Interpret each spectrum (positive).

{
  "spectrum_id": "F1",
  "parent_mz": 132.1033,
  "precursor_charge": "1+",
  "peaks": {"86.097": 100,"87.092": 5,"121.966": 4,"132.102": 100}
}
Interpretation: C6H14NO2+; most likely C6H13NO2 as [M+H]+. No structure assigned. tR 4.9 min.
Candidates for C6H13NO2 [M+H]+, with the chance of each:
  0.25 Leucine, CC(C)CC(N)C(=O)O
  0.08 Isoleucine, CCC(C)C(N)C(=O)O
  0.67 none of these
Fragment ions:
  132.102 C6H14NO2+ precursor
  86.097 C5H12N+ (loss of CH2O2)

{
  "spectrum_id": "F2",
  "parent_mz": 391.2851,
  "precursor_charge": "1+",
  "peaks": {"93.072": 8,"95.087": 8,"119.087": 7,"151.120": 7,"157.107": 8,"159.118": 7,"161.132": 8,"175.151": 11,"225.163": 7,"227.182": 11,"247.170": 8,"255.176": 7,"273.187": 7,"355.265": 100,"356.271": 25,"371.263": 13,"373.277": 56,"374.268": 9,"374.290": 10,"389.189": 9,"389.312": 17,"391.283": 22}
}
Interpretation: Composition C24H39O4+; not identified further. tR 5.7 min.
Fragment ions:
  391.283 C24H39O4+ precursor
  373.277 C24H37O3+ (loss of H2O)
  355.265 C24H35O2+ (loss of 2 H2O)
  273.187 C18H25O2+
  247.170 C16H23O2+
  227.182 C17H23+
  175.151 C13H19+
  161.132 C12H17+
  159.118 C12H15+
  119.087 C9H11+
  95.087 C7H11+
  93.072 C7H9+

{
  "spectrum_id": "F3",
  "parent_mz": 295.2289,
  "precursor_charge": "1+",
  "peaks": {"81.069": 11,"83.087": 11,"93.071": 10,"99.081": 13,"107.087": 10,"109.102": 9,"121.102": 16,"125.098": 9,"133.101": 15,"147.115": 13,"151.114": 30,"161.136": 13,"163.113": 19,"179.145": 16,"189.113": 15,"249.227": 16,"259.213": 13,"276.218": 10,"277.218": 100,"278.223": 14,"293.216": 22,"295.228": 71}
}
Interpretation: Composition C18H31O3+; not identified further. tR 4.9 min.
Fragment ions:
  295.228 C18H31O3+ precursor
  277.218 C18H29O2+ (loss of H2O)
  179.145 C12H19O+
  163.113 C11H15O+
  151.114 C10H15O+
  133.101 C10H13+
  125.098 C8H13O+
  121.102 C9H13+
  109.102 C8H13+
  107.087 C8H11+
  99.081 C6H11O+
  93.071 C7H9+
  83.087 C6H11+
  81.069 C6H9+

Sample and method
Source: Mus musculus
MS platform: maXis
Preparation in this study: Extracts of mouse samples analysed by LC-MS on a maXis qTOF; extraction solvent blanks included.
Genotype: Cd8a knockout
Model: MUP-uPA
Project: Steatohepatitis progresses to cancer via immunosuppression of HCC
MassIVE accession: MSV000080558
